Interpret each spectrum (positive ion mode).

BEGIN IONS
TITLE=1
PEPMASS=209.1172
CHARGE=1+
111.044 100 C6H7O2+ (loss of C6H10O)
209.117 54 precursor
163.112 50 C11H15O+ (loss of CH2O2)
83.049 48 C5H7O+
191.107 42 C12H15O2+ (loss of H2O)
111.080 39 C7H11O+ (loss of C5H6O2)
145.101 28 C11H13+ (loss of CH2O2 + H2O)
93.070 27 C7H9+
153.127 26 C10H17O+ (loss of C2O2)
67.055 26 C5H7+
END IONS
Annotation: The ion is C12H17O3+. Possibly formed in the source. Retention 3.1 min.

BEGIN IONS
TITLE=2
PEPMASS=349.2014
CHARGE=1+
289.179 100 C18H25O3+ (loss of C2H4O2)
285.185 96 C19H25O2+ (loss of CH2O2 + H2O)
303.195 75 C19H27O3+ (loss of CH2O2)
349.201 73 precursor
243.174 54 C17H23O+
225.164 42 C17H21+
331.190 40 C20H27O4+ (loss of H2O)
109.101 37 C8H13+
257.190 34 C18H25O+ (loss of C2H4O4)
269.190 29 C19H25O+ (loss of CH4O4)
END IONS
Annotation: Likely formula C20H28O5 ([M+H]+, ion C20H29O5+). Retention 3.4 min.
Candidates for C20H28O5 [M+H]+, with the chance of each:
- CC(=O)OC1CCC2(C)C(C1)CC1OC3OC(=O)C4(C)CCC2C1C34, p=5%
- Gibberellin A53, C=C1CC23CC1(O)CCC2C1(C)CCCC(C)(C(=O)O)C1C3C(=O)O, p=5%
- other, p=90%

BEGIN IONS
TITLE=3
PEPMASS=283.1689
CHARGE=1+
283.169 100 precursor
85.065 23 C5H9O+
159.081 22 C11H11O+
265.159 19 C19H21O+ (loss of H2O)
199.112 13 C14H15O+ (loss of C5H8O)
95.086 11 C7H11+
145.065 9 C10H9O+
81.070 8 C6H9+
109.101 7 C8H13+
225.128 6 C16H17O+ (loss of C3H6O)
END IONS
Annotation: The ion is C19H23O2+. Retention 3.9 min.

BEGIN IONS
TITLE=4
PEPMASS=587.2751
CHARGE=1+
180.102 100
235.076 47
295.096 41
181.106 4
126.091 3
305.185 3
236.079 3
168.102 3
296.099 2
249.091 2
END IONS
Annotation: No annotation. Retention 4.0 min.

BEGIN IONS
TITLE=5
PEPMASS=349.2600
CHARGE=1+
277.216 100 C18H29O2+ (loss of H8O4)
95.086 76 C7H11+
81.070 68 C6H9+
135.117 59
121.101 57
109.101 46 C8H13+
296.099 44
295.096 44
107.086 43 C8H11+
93.070 42 C7H9+
END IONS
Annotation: Likely formula C18H36O6 ([M+H]+, ion C18H37O6+). Class: Fatty Acyls. Retention 3.0 min.
Candidates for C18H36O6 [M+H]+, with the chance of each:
- 9,10,12,13-Tetrahydroxyoctadecanoic acid, CCCCCC(O)C(O)CC(O)C(O)CCCCCCCC(=O)O, p=19%
- O=C(O)CCCCCCCC(O)CCC(O)C(O)CCCCCO (in silico), p=5%
- other, p=76%

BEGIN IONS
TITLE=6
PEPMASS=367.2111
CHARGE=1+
367.210 100 precursor
349.200 11 C20H29O5+ (loss of H2O)
331.189 10 C20H27O4+ (loss of 2 H2O)
303.195 9 C19H27O3+ (loss of CH2O2 + H2O)
285.185 8 C19H25O2+ (loss of CH6O4)
81.070 8 C6H9+
95.086 8 C7H11+
313.179 7 C20H25O3+ (loss of 3 H2O)
107.086 7 C8H11+
85.065 6 C5H9O+
END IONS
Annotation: The ion is C20H31O6+. Retention 3.5 min.

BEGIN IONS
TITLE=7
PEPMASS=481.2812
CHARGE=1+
85.065 100 C5H9O+
111.080 89 C7H11O+
137.060 43 C8H9O2+
133.101 37
180.102 37
375.253 33 C23H35O4+
445.258 33 C26H37O6+ (loss of 2 H2O)
119.086 33 C9H11+
171.117 32 C13H15+
135.117 31
END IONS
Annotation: The ion is C26H41O8+. Retention 3.1 min.

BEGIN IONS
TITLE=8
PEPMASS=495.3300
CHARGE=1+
81.070 100 C6H9+
99.081 73 C6H11O+
95.086 59 C7H11+
85.065 41 C5H9O+
119.086 39 C9H11+
133.101 37
107.086 37 C8H11+
109.101 33 C8H13+
93.070 33 C7H9+
145.101 30 C11H13+
END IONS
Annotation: The ion is C28H47O7+. Retention 3.8 min.
Candidates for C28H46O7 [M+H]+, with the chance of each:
- Pladienolide A, CCC(O)C(C)C1OC1CC(C)C=CC=C(C)C1OC(=O)CC(O)CCC(C)(O)C(O)C=CC1C, p=10%
- CCC(O)C(C)C1OC1CC(C)C=CC=CC1OC(=O)C(C)C(O)CCC(C)(O)C(O)C=CC1C, p=7%
- CCC(O)C(C)C1OC1CC(C)(O)C=CC=C(C)C1OC(=O)CC(O)CCC(C)(O)CC=CC1C, p=4%
- CCC(O)C(C)C1OC1CC(C)C=CC=C(C)C1OC(=O)CC(O)CCC(C)(O)CCC(=O)C1C, p=3%
- other, p=76%

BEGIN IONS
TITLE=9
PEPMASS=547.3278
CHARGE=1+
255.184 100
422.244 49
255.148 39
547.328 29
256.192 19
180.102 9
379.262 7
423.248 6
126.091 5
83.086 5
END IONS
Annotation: Not annotated. Retention 3.9 min.

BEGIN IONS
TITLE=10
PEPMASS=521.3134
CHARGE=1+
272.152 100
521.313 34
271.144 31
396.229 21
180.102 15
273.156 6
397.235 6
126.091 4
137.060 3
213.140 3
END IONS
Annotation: Unknown. Retention 3.3 min.

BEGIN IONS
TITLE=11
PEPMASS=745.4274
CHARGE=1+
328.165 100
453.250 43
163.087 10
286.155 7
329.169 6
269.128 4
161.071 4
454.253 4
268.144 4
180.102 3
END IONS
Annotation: Unassigned. Retention 3.8 min.

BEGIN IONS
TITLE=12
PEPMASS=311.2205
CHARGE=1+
95.086 100 C7H11+
81.070 82 C6H9+
109.101 70 C8H13+
275.200 70 C18H27O2+ (loss of 2 H2O)
121.101 62
293.211 58 C18H29O3+ (loss of H2O)
93.070 54 C7H9+
107.086 52 C8H11+
83.086 49 C6H11+
119.086 45 C9H11+
END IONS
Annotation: The ion is C18H31O4+. Class: Fatty Acyls. Retention 3.6 min.

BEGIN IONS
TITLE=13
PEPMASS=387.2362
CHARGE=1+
125.096 100 C8H13O+
97.101 99 C7H13+
189.112 62 C9H17O4+
107.086 42 C8H11+
83.086 39 C6H11+
55.055 38 C4H7+
387.238 36 precursor
79.054 29 C6H7+
81.070 27 C6H9+
67.055 21 C5H7+
END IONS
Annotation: The ion is C20H35O7+. Retention 3.8 min.

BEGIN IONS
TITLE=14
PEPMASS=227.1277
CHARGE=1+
111.044 100 C6H7O2+
163.112 90 C11H15O+ (loss of CH2O2 + H2O)
181.122 88 C11H17O2+ (loss of CH2O2)
153.128 69 C10H17O+ (loss of C2H2O3)
191.107 55 C12H15O2+ (loss of 2 H2O)
135.117 44
145.101 34 C11H13+ (loss of CH6O4)
83.049 34 C5H7O+
227.127 30 precursor
111.080 30 C7H11O+
END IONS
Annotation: The ion is C12H19O4+. Possibly formed in the source. Retention 3.1 min.

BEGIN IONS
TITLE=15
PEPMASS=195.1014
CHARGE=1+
57.034 100 C3H5O+
195.102 42 precursor
163.039 13
180.078 5
135.117 5
93.070 4 C7H9+
81.070 4
135.044 4
139.076 3
107.086 3
END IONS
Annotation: The ion is C11H15O3+. Retention 3.6 min.

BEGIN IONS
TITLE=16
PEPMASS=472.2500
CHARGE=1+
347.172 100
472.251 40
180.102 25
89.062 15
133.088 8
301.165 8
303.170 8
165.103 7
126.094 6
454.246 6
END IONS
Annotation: No annotation. Retention 3.0 min.

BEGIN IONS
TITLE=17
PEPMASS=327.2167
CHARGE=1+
291.195 100 C18H27O3+ (loss of 2 H2O)
273.185 61 C18H25O2+ (loss of 3 H2O)
95.086 56 C7H11+
81.070 52 C6H9+
93.070 41 C7H9+
107.086 40 C8H11+
125.096 39 C8H13O+
121.101 38
149.096 37 C10H13O+
177.091 35
END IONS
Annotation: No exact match. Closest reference: FA 18:2;O3 ([M+H-H2O]+ 311.2217), shifted by +15.9949 (+O). That gives C18H31O5+. Likely change: an extra oxygen (hydroxylated or oxidized form). The formula is firmer than the structure. Retention 3.6 min.

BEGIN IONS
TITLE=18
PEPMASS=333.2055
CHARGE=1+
333.206 100 precursor
269.190 75 C19H25O+ (loss of CH2O2 + H2O)
315.196 67 C20H27O3+ (loss of H2O)
231.138 62
287.200 52 C19H27O2+ (loss of CH2O2)
297.184 43 C20H25O2+ (loss of 2 H2O)
95.086 40 C7H11+
81.070 39 C6H9+
277.143 33
91.054 32 C7H7+
END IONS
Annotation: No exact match. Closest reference: 12,15-dihydroxy-7-methyl-8-oxabicyclo[11.3.0]hexadeca-2,10-dien-9-one, CC1CCCC=CC2CC(O)CC2C(O)C=CC(=O)O1 ([M+H-H2O]+ 263.1642), shifted by +70.0419 (+C4H6O). That gives C20H29O4+. The scaffold is a hypothesis. Retention 3.9 min.

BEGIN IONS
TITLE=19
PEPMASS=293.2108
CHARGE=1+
275.200 100 C18H27O2+ (loss of H2O)
241.144 96
293.212 85 precursor
81.070 82 C6H9+
259.154 82
168.102 78
123.080 71 C8H11O+
203.128 70
121.101 68
95.086 64 C7H11+
END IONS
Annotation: The ion is C18H29O3+. Retention 3.1 min.

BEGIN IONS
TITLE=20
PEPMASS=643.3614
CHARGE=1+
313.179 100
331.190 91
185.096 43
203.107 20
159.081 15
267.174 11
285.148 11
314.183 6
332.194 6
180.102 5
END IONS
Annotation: Unassigned. Retention 4.0 min.

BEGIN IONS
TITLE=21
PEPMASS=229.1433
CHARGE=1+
109.101 100 C8H13+
229.143 85 precursor
67.055 63 C5H7+
147.117 55 C11H15+ (loss of CH6O4)
173.117 27 C9H17O3+ (loss of C3H4O)
165.128 27 C11H17O+ (loss of CH2O2 + H2O)
81.070 19 C6H9+
119.086 17 C9H11+
57.034 14 C3H5O+
123.117 12 C9H15+
END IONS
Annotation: The ion is C12H21O4+. Retention 3.6 min.

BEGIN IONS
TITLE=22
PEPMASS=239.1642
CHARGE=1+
203.143 100 C14H19O+ (loss of 2 H2O)
119.086 88 C9H11+
175.148 79 C13H19+ (loss of CH2O2 + H2O)
95.086 76 C7H11+
193.159 73 C13H21O+ (loss of CH2O2)
221.154 65 C14H21O2+ (loss of H2O)
133.101 62
81.070 58 C6H9+
123.080 55 C8H11O+
147.117 55 C11H15+ (loss of C3H8O3)
END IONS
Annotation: The ion is C14H23O3+. Retention 4.0 min.

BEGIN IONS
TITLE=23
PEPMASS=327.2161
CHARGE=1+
291.195 100 C18H27O3+ (loss of 2 H2O)
81.070 69 C6H9+
273.185 62 C18H25O2+ (loss of 3 H2O)
93.070 58 C7H9+
95.086 51 C7H11+
137.060 50
121.101 48
107.086 46 C8H11+
109.101 40 C8H13+
105.070 36 C8H9+
END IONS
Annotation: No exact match. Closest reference: FA 18:2;O3 ([M+H-H2O]+ 311.2217), shifted by +15.9949 (+O). Ion formula C18H31O5+. Likely change: an extra oxygen (hydroxylated or oxidized form). Treat the relationship as a lead only. Retention 3.1 min.

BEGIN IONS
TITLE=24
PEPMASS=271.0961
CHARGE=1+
271.096 100 precursor
211.076 60 C14H11O2+ (loss of C2H4O2)
183.081 57 C13H11O+ (loss of C3H4O3)
165.070 53 C13H9+
221.060 20 C15H9O2+ (loss of CH6O2)
193.064 20 C14H9O+ (loss of C2H6O3)
119.049 17 C8H7O+
153.070 16 C12H9+
155.086 15 C12H11+
91.054 13 C7H7+
END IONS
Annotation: The ion is C16H15O4+. Class: Stilbenes. Retention 3.9 min.

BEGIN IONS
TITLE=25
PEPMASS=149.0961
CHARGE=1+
149.096 100 precursor
121.065 31 C8H9O+ (loss of C2H4)
121.101 29
105.070 14 C8H9+ (loss of C2H4O)
93.070 14 C7H9+ (loss of C3H4O)
91.054 7 C7H7+ (loss of C3H6O)
131.086 6 C10H11+ (loss of H2O)
107.086 6 C8H11+ (loss of C2H2O)
123.080 6 C8H11O+ (loss of C2H2)
107.049 5 C7H7O+ (loss of C3H6)
END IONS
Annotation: The ion is C10H13O+. Retention 3.4 min.

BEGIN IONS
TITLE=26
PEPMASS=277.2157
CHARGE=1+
277.215 100 precursor
121.101 74
259.142 73
95.086 70 C7H11+
81.070 65 C6H9+
93.070 63 C7H9+
135.117 62
107.086 58 C8H11+
231.148 46
67.055 38 C5H7+
END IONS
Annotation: The ion is C18H29O2+. Retention 3.4 min.

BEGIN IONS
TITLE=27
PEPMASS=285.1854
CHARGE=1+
285.185 100 precursor
211.112 31 C15H15O+ (loss of C4H10O)
267.174 24 C19H23O+ (loss of H2O)
85.065 23 C5H9O+
83.086 20 C6H11+
69.070 13 C5H9+
143.070 13
111.080 11 C7H11O+
225.128 10 C16H17O+ (loss of C3H8O)
95.086 9 C7H11+
END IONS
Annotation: The ion is C19H25O2+. Retention 3.9 min.

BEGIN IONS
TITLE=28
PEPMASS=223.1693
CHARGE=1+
95.086 100 C7H11+
81.070 83 C6H9+
147.117 63 C11H15+ (loss of C3H8O2)
187.148 55 C14H19+ (loss of 2 H2O)
109.101 39 C8H13+
223.169 39 precursor
67.055 34 C5H7+
107.086 33 C8H11+
121.101 29
93.070 28 C7H9+
END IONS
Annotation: The ion is C14H23O2+. Retention 3.1 min.

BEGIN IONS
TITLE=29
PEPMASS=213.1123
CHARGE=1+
149.096 100 C10H13O+ (loss of CH2O2 + H2O)
177.091 79 C11H13O2+ (loss of 2 H2O)
131.086 58 C10H11+ (loss of CH6O4)
213.112 49 precursor
121.101 36
117.070 35 C9H9+ (loss of C2H8O4)
93.070 29 C7H9+
159.081 26 C11H11O+ (loss of 3 H2O)
107.086 23 C8H11+
135.081 18 C9H11O+ (loss of C2H6O3)
END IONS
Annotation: The ion is C11H17O4+. Retention 3.0 min.

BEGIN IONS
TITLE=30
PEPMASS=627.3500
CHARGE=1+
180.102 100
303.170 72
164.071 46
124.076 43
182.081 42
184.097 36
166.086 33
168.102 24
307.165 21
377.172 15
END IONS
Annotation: No annotation. Retention 3.5 min.

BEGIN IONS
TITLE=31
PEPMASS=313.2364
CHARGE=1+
95.086 100 C7H11+
81.070 92 C6H9+
121.101 74
135.117 65
109.101 64 C8H13+
277.216 63 C18H29O2+ (loss of 2 H2O)
93.070 52 C7H9+
67.055 51 C5H7+
107.086 51 C8H11+
149.133 33 C11H17+
END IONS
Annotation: The ion is C18H33O4+. Retention 3.5 min.

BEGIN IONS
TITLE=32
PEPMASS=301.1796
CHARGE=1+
85.065 100 C5H9O+
265.158 25 C19H21O+ (loss of 2 H2O)
225.128 20 C16H17O+ (loss of C3H8O2)
283.169 17 C19H23O2+ (loss of H2O)
59.050 11 C3H7O+
223.149 6 C17H19+ (loss of C2H6O3)
155.086 5 C12H11+
207.117 5 C16H15+ (loss of C3H10O3)
199.112 5 C14H15O+
195.117 5 C15H15+
END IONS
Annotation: The ion is C19H25O3+. Retention 3.7 min.

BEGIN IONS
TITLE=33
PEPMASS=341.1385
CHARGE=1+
309.112 100 C19H17O4+ (loss of CH4O)
265.086 37 C17H13O3+ (loss of C3H8O2)
341.139 24 precursor
310.115 9
266.091 5
305.174 3
END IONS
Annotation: The ion is C20H21O5+. Retention 3.6 min.

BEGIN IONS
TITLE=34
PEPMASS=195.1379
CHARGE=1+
81.070 100 C6H9+
93.070 73 C7H9+
67.055 66 C5H7+
135.117 45
95.086 35 C7H11+
107.086 35 C8H11+ (loss of C4H8O2)
149.133 35 C11H17+ (loss of CH2O2)
79.054 33 C6H7+
133.101 32
195.138 29 precursor
END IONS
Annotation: The ion is C12H19O2+. Retention 4.0 min.

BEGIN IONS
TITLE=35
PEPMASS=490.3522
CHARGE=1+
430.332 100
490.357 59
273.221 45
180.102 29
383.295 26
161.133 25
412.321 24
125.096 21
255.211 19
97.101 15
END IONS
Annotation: Unknown. Retention 3.8 min.

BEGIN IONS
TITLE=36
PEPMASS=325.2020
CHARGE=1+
289.179 100 C18H25O3+ (loss of 2 H2O)
169.086 95 C9H13O3+
151.075 93 C9H11O2+
307.190 87 C18H27O4+ (loss of H2O)
71.086 67 C5H11+
123.080 64 C8H11O+
99.080 57 C6H11O+
191.107 52 C12H15O2+
271.169 49 C18H23O2+ (loss of 3 H2O)
95.086 49 C7H11+
END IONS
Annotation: The ion is C18H29O5+. Retention 3.8 min.

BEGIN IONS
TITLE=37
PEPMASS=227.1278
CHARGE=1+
163.112 100 C11H15O+ (loss of CH2O2 + H2O)
227.128 87 precursor
135.117 64
145.101 33 C11H13+ (loss of CH6O4)
95.086 30 C7H11+
93.070 21 C7H9+
107.086 20 C8H11+
181.122 18 C11H17O2+ (loss of CH2O2)
121.101 14
81.070 12 C6H9+
END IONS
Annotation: The ion is C12H19O4+. Retention 3.4 min.

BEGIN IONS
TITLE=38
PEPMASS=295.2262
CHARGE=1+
95.086 100 C7H11+
81.070 99 C6H9+
121.101 63
277.215 60 C18H29O2+ (loss of H2O)
109.101 56 C8H13+
107.086 54 C8H11+
135.117 53
93.070 52 C7H9+
67.055 48 C5H7+
83.086 39 C6H11+
END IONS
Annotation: The ion is C18H31O3+. Retention 3.4 min.

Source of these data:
Source: Homo sapiens
Mass spectrometer: Q Exactive
Study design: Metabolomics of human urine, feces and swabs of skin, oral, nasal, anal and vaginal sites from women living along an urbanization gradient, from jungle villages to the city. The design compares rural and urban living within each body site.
Sample metadata: clinical group: healthy; method: C18 positive ESI, Q Exactive; material: feces; extract: ethanol-water (9:1)
Data set: Amerindians UrbanizationGradient
Accession: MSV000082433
